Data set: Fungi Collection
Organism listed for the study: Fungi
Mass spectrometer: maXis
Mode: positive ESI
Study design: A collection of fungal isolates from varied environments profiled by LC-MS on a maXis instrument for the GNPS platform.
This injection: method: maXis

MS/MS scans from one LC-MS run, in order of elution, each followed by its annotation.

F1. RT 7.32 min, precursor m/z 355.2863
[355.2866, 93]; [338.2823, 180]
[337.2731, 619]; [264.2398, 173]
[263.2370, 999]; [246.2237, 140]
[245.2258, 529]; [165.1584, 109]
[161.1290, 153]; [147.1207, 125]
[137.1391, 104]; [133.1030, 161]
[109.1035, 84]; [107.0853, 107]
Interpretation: Composition C21H39O4+; not identified further. (p = 1.00).
Peaks: 355.2866: C21H39O4+ precursor; 337.2731: C21H37O3+; 263.2370: C18H31O+; 245.2258: C18H29+; 107.0853: C8H11+

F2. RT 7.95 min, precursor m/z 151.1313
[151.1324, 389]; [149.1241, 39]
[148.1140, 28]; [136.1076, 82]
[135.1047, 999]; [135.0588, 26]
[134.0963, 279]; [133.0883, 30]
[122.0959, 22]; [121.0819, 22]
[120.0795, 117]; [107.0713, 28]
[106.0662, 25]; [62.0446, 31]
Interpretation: Unknown.

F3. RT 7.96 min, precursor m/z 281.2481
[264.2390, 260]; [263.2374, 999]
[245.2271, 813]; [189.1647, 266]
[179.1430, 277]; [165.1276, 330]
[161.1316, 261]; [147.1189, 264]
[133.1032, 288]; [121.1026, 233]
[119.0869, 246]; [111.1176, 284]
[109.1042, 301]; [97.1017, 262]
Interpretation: Composition C18H33O2+; not identified further. (p = 1.00).
Peaks: 263.2374: C18H31O+; 245.2271: C18H29+; 179.1430: C12H19O+; 165.1276: C11H17O+; 121.1026: C9H13+; 119.0869: C9H11+; 111.1176: C8H15+; 97.1017: C7H13+

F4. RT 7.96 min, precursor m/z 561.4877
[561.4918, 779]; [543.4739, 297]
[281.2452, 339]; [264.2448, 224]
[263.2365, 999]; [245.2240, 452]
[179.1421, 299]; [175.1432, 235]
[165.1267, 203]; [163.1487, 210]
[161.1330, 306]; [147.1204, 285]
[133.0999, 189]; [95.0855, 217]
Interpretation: Composition C36H65O4+; not identified further. (p = 1.00).
Peaks: 561.4918: C36H65O4+ precursor; 543.4739: C36H63O3+; 281.2452: C18H33O2+; 263.2365: C18H31O+; 245.2240: C18H29+; 179.1421: C12H19O+; 165.1267: C11H17O+; 163.1487: C12H19+; 161.1330: C12H17+; 133.0999: C10H13+; 95.0855: C7H11+

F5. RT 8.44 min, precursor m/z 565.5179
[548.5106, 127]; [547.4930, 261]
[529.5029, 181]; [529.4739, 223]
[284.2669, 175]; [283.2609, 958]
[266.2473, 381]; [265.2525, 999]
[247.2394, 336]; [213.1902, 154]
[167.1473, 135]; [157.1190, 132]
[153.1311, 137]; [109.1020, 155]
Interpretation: Composition C36H69O4+; not identified further. (p = 0.98).
Peaks: 529.5029: C36H65O2+; 283.2609: C18H35O2+; 265.2525: C18H33O+; 247.2394: C18H31+; 109.1020: C8H13+

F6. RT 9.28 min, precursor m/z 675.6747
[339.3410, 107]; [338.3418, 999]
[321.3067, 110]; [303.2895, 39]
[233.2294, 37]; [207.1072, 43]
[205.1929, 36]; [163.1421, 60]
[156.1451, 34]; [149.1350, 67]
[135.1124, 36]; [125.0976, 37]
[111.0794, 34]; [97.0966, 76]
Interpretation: Composition C44H87N2O2+; not identified further. (p = 0.97).
Peaks: 338.3418: C22H44NO+
